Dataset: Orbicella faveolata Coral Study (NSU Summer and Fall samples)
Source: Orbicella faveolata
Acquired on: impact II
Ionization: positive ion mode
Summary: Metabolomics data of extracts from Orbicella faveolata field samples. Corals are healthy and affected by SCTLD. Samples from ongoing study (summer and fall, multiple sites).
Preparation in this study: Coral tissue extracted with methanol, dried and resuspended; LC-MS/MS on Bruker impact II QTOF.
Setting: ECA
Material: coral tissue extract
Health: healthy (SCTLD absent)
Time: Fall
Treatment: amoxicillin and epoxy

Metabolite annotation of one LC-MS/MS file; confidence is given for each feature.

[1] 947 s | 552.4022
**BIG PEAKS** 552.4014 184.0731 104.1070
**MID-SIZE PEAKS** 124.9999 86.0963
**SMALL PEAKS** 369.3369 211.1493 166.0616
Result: Fragments are those of a lysophosphatidylcholine. Mass fits LPC 20:0, C28H58NO7P, as [M+H]+.
Peak assignments: 86.0963 C5H12N+ | 104.1070 C5H14NO+ | 124.9999 C2H6O4P+ | 552.4014 C28H59NO7P+ (precursor)

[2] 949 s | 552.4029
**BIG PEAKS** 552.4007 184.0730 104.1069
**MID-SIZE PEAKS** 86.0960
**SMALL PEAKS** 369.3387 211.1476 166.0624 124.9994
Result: Lipid: LPC 20:0 (C28H58NO7P, [M+H]+).
Peak assignments: 86.0960 C5H12N+ | 104.1069 C5H14NO+ | 124.9994 C2H6O4P+ | 211.1476 C16H19+ | 552.4007 C28H59NO7P+ (precursor)

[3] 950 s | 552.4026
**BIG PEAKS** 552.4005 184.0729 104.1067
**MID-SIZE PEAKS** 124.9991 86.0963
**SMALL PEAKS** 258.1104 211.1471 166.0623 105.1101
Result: Lipid: LPC 20:0 (C28H58NO7P, [M+H]+). The spectrum gives chain length, not branching or attachment site.
Peak assignments: 86.0963 C5H12N+ | 104.1067 C5H14NO+ | 124.9991 C2H6O4P+ | 552.4005 C28H59NO7P+ (precursor)

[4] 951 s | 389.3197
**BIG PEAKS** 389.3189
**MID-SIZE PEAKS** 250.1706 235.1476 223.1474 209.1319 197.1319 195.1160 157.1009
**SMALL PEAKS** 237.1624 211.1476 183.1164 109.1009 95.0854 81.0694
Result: Tentative composition C29H41+. This ion alone may not settle the call. Estimated probability 0.74.
Peak assignments: 81.0694 C6H9+ | 95.0854 C7H11+ | 109.1009 C8H13+ | 157.1009 C12H13+ | 183.1164 C14H15+ | 195.1160 C15H15+ | 197.1319 C15H17+ | 209.1319 C16H17+ | 211.1476 C16H19+ | 223.1474 C17H19+ | 235.1476 C18H19+ | 237.1624 C18H21+ | 250.1706 C19H22+• | 389.3189 C29H41+ (precursor)

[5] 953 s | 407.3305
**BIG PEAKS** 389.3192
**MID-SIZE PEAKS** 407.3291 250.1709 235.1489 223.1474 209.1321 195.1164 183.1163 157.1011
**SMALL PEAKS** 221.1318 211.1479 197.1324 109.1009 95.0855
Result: Tentative composition C29H43O+. Estimated probability 0.78.
Peak assignments: 95.0855 C7H11+ | 109.1009 C8H13+ | 157.1011 C12H13+ | 183.1163 C14H15+ | 195.1164 C15H15+ | 197.1324 C15H17+ | 209.1321 C16H17+ | 211.1479 C16H19+ | 221.1318 C17H17+ | 223.1474 C17H19+ | 235.1489 C18H19+ | 250.1709 C19H22+• | 389.3192 C29H41+ (loss of H2O) | 407.3291 C29H43O+ (precursor)

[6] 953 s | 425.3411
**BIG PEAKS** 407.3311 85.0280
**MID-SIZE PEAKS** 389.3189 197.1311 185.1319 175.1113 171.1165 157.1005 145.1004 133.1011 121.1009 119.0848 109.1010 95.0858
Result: The ion is C29H45O2+. Estimated probability 0.98.
Peak assignments: 85.0280 C4H5O2+ | 95.0858 C7H11+ | 109.1010 C8H13+ | 119.0848 C9H11+ | 121.1009 C9H13+ | 133.1011 C10H13+ | 145.1004 C11H13+ | 157.1005 C12H13+ | 171.1165 C13H15+ | 175.1113 C12H15O+ | 185.1319 C14H17+ | 197.1311 C15H17+ | 389.3189 C29H41+ (loss of 2 H2O) | 407.3311 C29H43O+ (loss of H2O)

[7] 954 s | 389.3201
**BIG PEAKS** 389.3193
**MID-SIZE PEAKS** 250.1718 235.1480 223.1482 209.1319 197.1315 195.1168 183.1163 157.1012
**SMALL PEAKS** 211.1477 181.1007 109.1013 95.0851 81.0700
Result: Tentative composition C29H41+. This ion alone may not settle the call. Estimated probability 0.75.
Peak assignments: 81.0700 C6H9+ | 95.0851 C7H11+ | 109.1013 C8H13+ | 157.1012 C12H13+ | 181.1007 C14H13+ | 183.1163 C14H15+ | 195.1168 C15H15+ | 197.1315 C15H17+ | 209.1319 C16H17+ | 211.1477 C16H19+ | 223.1482 C17H19+ | 235.1480 C18H19+ | 250.1718 C19H22+• | 389.3193 C29H41+ (precursor)

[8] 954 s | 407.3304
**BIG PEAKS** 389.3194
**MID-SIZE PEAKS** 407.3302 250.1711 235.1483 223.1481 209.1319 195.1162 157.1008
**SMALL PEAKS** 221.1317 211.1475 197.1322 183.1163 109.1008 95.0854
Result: Tentative composition C29H43O+. Likely class: Steroids and steroid derivatives. Estimated probability 0.78.
Peak assignments: 95.0854 C7H11+ | 109.1008 C8H13+ | 157.1008 C12H13+ | 183.1163 C14H15+ | 195.1162 C15H15+ | 197.1322 C15H17+ | 209.1319 C16H17+ | 211.1475 C16H19+ | 221.1317 C17H17+ | 223.1481 C17H19+ | 235.1483 C18H19+ | 250.1711 C19H22+• | 389.3194 C29H41+ (loss of H2O) | 407.3302 C29H43O+ (precursor)

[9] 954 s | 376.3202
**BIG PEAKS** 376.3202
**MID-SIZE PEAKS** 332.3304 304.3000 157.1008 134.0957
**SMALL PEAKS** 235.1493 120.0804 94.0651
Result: The ion is C24H42NO2+. Estimated probability 0.99.
Peak assignments: 94.0651 C6H8N+ | 120.0804 C8H10N+ | 134.0957 C9H12N+ | 157.1008 C12H13+ | 304.3000 C21H38N+ (loss of C3H4O2) | 332.3304 C23H42N+ (loss of CO2) | 376.3202 C24H42NO2+ (precursor)
Ranked candidates for C24H41NO2 [M+H]+: ethyl 4-(pentadecylamino)benzoate, CCCCCCCCCCCCCCCNc1ccc(C(=O)OCC)cc1: 0.21 | 4-(heptadecylamino)benzoic acid, CCCCCCCCCCCCCCCCCNc1ccc(C(=O)O)cc1: 0.07 | CCCCCCCCCCCCCCCNC(Cc1ccccc1)C(=O)O: 0.03 | other: 0.69

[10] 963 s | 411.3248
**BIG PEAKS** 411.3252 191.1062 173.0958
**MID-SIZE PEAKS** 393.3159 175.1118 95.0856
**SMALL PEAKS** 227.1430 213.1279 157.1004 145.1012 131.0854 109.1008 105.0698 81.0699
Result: The ion is C28H43O2+. Estimated probability 1.00.
Peak assignments: 81.0699 C6H9+ | 95.0856 C7H11+ | 105.0698 C8H9+ | 109.1008 C8H13+ | 131.0854 C10H11+ | 145.1012 C11H13+ | 157.1004 C12H13+ | 173.0958 C12H13O+ | 175.1118 C12H15O+ | 191.1062 C12H15O2+ | 213.1279 C15H17O+ | 227.1430 C16H19O+ | 393.3159 C28H41O+ (loss of H2O) | 411.3252 C28H43O2+ (precursor)

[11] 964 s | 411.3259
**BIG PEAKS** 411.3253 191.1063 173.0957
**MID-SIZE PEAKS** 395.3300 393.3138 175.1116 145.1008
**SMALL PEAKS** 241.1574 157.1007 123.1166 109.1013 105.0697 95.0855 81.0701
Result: The ion is C28H43O2+. Estimated probability 1.00.
Peak assignments: 81.0701 C6H9+ | 95.0855 C7H11+ | 105.0697 C8H9+ | 109.1013 C8H13+ | 123.1166 C9H15+ | 145.1008 C11H13+ | 157.1007 C12H13+ | 173.0957 C12H13O+ | 175.1116 C12H15O+ | 191.1063 C12H15O2+ | 241.1574 C17H21O+ | 393.3138 C28H41O+ (loss of H2O) | 411.3253 C28H43O2+ (precursor)

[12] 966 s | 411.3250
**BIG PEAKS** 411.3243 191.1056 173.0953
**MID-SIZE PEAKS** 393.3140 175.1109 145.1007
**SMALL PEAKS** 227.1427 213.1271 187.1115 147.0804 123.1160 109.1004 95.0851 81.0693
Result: The ion is C28H43O2+. Estimated probability 1.00.
Peak assignments: 81.0693 C6H9+ | 95.0851 C7H11+ | 109.1004 C8H13+ | 123.1160 C9H15+ | 145.1007 C11H13+ | 147.0804 C10H11O+ | 173.0953 C12H13O+ | 175.1109 C12H15O+ | 187.1115 C13H15O+ | 191.1056 C12H15O2+ | 213.1271 C15H17O+ | 227.1427 C16H19O+ | 393.3140 C28H41O+ (loss of H2O) | 411.3243 C28H43O2+ (precursor)

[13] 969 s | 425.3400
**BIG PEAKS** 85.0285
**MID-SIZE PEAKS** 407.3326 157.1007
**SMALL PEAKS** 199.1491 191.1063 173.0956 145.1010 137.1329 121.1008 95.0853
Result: The ion is C29H45O2+. Estimated probability 0.96.
Peak assignments: 85.0285 C4H5O2+ | 95.0853 C7H11+ | 121.1008 C9H13+ | 145.1010 C11H13+ | 157.1007 C12H13+ | 173.0956 C12H13O+ | 191.1063 C12H15O2+ | 407.3326 C29H43O+ (loss of H2O)

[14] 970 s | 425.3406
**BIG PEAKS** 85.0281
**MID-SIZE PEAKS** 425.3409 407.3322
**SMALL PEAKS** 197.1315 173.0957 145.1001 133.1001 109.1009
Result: Tentative composition C29H45O2+. Likely class: Steroids and steroid derivatives. Estimated probability 0.63.
Peak assignments: 85.0281 C4H5O2+ | 109.1009 C8H13+ | 133.1001 C10H13+ | 145.1001 C11H13+ | 173.0957 C12H13O+ | 197.1315 C15H17+ | 407.3322 C29H43O+ (loss of H2O) | 425.3409 C29H45O2+ (precursor)

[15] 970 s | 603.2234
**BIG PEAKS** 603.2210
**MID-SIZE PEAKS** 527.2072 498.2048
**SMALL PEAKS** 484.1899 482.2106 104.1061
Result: Not annotated.

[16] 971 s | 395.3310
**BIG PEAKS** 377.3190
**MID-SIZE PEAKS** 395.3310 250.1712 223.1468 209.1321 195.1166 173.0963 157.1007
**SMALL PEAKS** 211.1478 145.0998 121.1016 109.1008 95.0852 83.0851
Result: The ion is C28H43O+. Estimated probability 1.00.
Peak assignments: 83.0851 C6H11+ | 95.0852 C7H11+ | 109.1008 C8H13+ | 121.1016 C9H13+ | 157.1007 C12H13+ | 173.0963 C12H13O+ | 195.1166 C15H15+ | 209.1321 C16H17+ | 211.1478 C16H19+ | 223.1468 C17H19+ | 250.1712 C19H22+• | 377.3190 C28H41+ (loss of H2O) | 395.3310 C28H43O+ (precursor)

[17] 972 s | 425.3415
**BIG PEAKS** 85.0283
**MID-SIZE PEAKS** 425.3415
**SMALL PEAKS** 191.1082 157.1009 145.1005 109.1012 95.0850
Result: Tentative composition C29H45O2+. Estimated probability 0.63.
Peak assignments: 85.0283 C4H5O2+ | 95.0850 C7H11+ | 109.1012 C8H13+ | 145.1005 C11H13+ | 157.1009 C12H13+ | 425.3415 C29H45O2+ (precursor)

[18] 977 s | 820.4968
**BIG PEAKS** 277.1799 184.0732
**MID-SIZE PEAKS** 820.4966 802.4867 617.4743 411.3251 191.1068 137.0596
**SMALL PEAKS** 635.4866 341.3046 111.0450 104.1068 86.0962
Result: No confident match or formula.

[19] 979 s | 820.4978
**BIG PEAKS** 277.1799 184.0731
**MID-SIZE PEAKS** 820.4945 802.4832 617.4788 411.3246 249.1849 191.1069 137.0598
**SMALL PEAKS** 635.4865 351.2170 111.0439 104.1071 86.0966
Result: Unassigned.

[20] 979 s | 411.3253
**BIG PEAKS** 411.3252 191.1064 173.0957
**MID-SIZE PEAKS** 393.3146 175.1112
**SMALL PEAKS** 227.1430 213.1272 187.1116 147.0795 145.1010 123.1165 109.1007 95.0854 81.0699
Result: The ion is C28H43O2+. Estimated probability 1.00.
Peak assignments: 81.0699 C6H9+ | 95.0854 C7H11+ | 109.1007 C8H13+ | 145.1010 C11H13+ | 173.0957 C12H13O+ | 175.1112 C12H15O+ | 187.1116 C13H15O+ | 191.1064 C12H15O2+ | 213.1272 C15H17O+ | 227.1430 C16H19O+ | 393.3146 C28H41O+ (loss of H2O) | 411.3252 C28H43O2+ (precursor)

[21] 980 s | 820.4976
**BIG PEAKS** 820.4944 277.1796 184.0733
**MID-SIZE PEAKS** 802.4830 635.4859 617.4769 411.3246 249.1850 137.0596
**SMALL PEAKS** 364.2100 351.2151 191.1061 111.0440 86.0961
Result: Not annotated.

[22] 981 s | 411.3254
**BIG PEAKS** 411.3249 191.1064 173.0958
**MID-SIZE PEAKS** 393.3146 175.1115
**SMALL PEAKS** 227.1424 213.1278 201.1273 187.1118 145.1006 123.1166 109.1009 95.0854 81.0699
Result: The ion is C28H43O2+. Likely class: Steroids and steroid derivatives. Estimated probability 1.00.
Peak assignments: 81.0699 C6H9+ | 95.0854 C7H11+ | 109.1009 C8H13+ | 145.1006 C11H13+ | 173.0958 C12H13O+ | 175.1115 C12H15O+ | 187.1118 C13H15O+ | 191.1064 C12H15O2+ | 213.1278 C15H17O+ | 393.3146 C28H41O+ (loss of H2O) | 411.3249 C28H43O2+ (precursor)

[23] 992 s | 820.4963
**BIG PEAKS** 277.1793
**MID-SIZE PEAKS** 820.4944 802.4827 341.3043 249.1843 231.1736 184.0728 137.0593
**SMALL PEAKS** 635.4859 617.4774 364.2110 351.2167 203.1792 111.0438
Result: Unassigned.

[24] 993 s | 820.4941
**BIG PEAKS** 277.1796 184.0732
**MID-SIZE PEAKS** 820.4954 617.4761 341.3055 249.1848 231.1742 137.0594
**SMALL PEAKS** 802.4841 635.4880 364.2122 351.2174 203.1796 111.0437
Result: Unassigned.

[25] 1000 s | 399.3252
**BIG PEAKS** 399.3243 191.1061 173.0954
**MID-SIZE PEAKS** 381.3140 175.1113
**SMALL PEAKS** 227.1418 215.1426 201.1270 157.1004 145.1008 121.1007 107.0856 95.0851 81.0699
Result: Ion C27H43O2+, likely [M+H]+ of C27H42O2; structure open. Estimated probability 0.90.
Peak assignments: 95.0851 C7H11+ | 107.0856 C8H11+ | 145.1008 C11H13+ | 173.0954 C12H13O+ | 175.1113 C12H15O+ | 191.1061 C12H15O2+ | 215.1426 C15H19O+ | 227.1418 C16H19O+ | 381.3140 C27H41O+ (loss of H2O) | 399.3243 C27H43O2+ (precursor)
Ranked candidates for C27H42O2 [M+H]+: CC(C)CCCC(C)C1CCC2C3=C(CCC21C)C1(C)CCC(O)CC1=CC3=O: 0.44 | CC1=C(C=CC2=CCCC3(C)C2CCC3C(C)CCCC(C)C)CC(O)CC1=O: 0.06 | other: 0.50

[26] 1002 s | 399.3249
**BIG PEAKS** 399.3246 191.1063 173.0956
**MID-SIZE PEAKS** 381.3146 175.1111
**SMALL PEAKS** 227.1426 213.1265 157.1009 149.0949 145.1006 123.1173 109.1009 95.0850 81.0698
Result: Ion C27H43O2+, likely [M+H]+ of C27H42O2; structure open. Estimated probability 0.91.
Peak assignments: 81.0698 C6H9+ | 95.0850 C7H11+ | 109.1009 C8H13+ | 145.1006 C11H13+ | 157.1009 C12H13+ | 173.0956 C12H13O+ | 175.1111 C12H15O+ | 191.1063 C12H15O2+ | 213.1265 C15H17O+ | 227.1426 C16H19O+ | 381.3146 C27H41O+ (loss of H2O) | 399.3246 C27H43O2+ (precursor)
Ranked candidates for C27H42O2 [M+H]+: CC(C)CCCC(C)C1CCC2C3=C(CCC21C)C1(C)CCC(O)CC1=CC3=O: 0.44 | CC1=C(C=CC2=CCCC3(C)C2CCC3C(C)CCCC(C)C)CC(O)CC1=O: 0.06 | other: 0.50

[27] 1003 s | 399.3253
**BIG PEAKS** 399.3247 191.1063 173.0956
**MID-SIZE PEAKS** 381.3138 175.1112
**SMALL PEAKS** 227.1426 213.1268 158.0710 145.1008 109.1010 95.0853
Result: Ion C27H43O2+, likely [M+H]+ of C27H42O2; structure open. Estimated probability 0.91.
Peak assignments: 95.0853 C7H11+ | 109.1010 C8H13+ | 145.1008 C11H13+ | 173.0956 C12H13O+ | 175.1112 C12H15O+ | 191.1063 C12H15O2+ | 213.1268 C15H17O+ | 227.1426 C16H19O+ | 381.3138 C27H41O+ (loss of H2O) | 399.3247 C27H43O2+ (precursor)
Ranked candidates for C27H42O2 [M+H]+: CC(C)CCCC(C)C1CCC2C3=C(CCC21C)C1(C)CCC(O)CC1=CC3=O: 0.44 | CC1=C(C=CC2=CCCC3(C)C2CCC3C(C)CCCC(C)C)CC(O)CC1=O: 0.06 | other: 0.50

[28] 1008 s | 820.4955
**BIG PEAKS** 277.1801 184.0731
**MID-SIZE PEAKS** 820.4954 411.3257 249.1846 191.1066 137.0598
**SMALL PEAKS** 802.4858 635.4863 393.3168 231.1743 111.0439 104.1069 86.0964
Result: Unassigned.

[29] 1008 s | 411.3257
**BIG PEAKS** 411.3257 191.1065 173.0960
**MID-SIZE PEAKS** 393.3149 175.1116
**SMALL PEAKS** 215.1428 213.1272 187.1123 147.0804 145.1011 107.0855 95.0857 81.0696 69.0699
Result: The ion is C28H43O2+. Estimated probability 1.00.
Peak assignments: 69.0699 C5H9+ | 81.0696 C6H9+ | 145.1011 C11H13+ | 147.0804 C10H11O+ | 173.0960 C12H13O+ | 175.1116 C12H15O+ | 187.1123 C13H15O+ | 191.1065 C12H15O2+ | 213.1272 C15H17O+ | 215.1428 C15H19O+ | 393.3149 C28H41O+ (loss of H2O) | 411.3257 C28H43O2+ (precursor)

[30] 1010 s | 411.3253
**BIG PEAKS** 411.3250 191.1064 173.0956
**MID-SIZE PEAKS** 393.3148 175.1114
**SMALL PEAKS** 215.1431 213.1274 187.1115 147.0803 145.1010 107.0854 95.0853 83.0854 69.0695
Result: The ion is C28H43O2+. Likely class: Steroids and steroid derivatives. Estimated probability 1.00.
Peak assignments: 69.0695 C5H9+ | 83.0854 C6H11+ | 95.0853 C7H11+ | 145.1010 C11H13+ | 147.0803 C10H11O+ | 173.0956 C12H13O+ | 175.1114 C12H15O+ | 187.1115 C13H15O+ | 191.1064 C12H15O2+ | 213.1274 C15H17O+ | 215.1431 C15H19O+ | 393.3148 C28H41O+ (loss of H2O) | 411.3250 C28H43O2+ (precursor)

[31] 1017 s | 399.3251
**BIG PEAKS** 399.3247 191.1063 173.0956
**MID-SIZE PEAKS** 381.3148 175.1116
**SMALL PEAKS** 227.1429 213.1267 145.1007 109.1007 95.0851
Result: Ion C27H43O2+, likely [M+H]+ of C27H42O2; structure open. Likely class: Steroids and steroid derivatives. Estimated probability 0.91.
Peak assignments: 95.0851 C7H11+ | 145.1007 C11H13+ | 173.0956 C12H13O+ | 175.1116 C12H15O+ | 191.1063 C12H15O2+ | 213.1267 C15H17O+ | 227.1429 C16H19O+ | 381.3148 C27H41O+ (loss of H2O) | 399.3247 C27H43O2+ (precursor)
Ranked candidates for C27H42O2 [M+H]+: CC(C)CCCC(C)C1CCC2C3=C(CCC21C)C1(C)CCC(O)CC1=CC3=O: 0.44 | CC1=C(C=CC2=CCCC3(C)C2CCC3C(C)CCCC(C)C)CC(O)CC1=O: 0.06 | other: 0.50

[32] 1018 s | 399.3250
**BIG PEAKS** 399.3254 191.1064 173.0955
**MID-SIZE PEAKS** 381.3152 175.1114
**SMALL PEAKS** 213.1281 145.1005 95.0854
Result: Ion C27H43O2+, likely [M+H]+ of C27H42O2; structure open. Estimated probability 0.91.
Peak assignments: 95.0854 C7H11+ | 145.1005 C11H13+ | 173.0955 C12H13O+ | 175.1114 C12H15O+ | 191.1064 C12H15O2+ | 213.1281 C15H17O+ | 381.3152 C27H41O+ (loss of H2O) | 399.3254 C27H43O2+ (precursor)
Ranked candidates for C27H42O2 [M+H]+: CC(C)CCCC(C)C1CCC2C3=C(CCC21C)C1(C)CCC(O)CC1=CC3=O: 0.44 | CC1=C(C=CC2=CCCC3(C)C2CCC3C(C)CCCC(C)C)CC(O)CC1=O: 0.06 | other: 0.50

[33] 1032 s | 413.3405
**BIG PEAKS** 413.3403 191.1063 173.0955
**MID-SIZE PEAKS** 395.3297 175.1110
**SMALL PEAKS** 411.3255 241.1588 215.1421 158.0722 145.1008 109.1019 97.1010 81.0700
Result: Ion C28H45O2+, likely [M+H]+ of C28H44O2; structure open. Estimated probability 0.97.
Peak assignments: 97.1010 C7H13+ | 145.1008 C11H13+ | 173.0955 C12H13O+ | 175.1110 C12H15O+ | 191.1063 C12H15O2+ | 215.1421 C15H19O+ | 395.3297 C28H43O+ (loss of H2O) | 413.3403 C28H45O2+ (precursor)
Ranked candidates for C28H44O2 [M+H]+: CC(C)C(C)CCC(C)C1CCC2C3=C(CCC21C)C1(C)CCC(O)CC1=CC3=O (in silico): 0.20 | other: 0.80
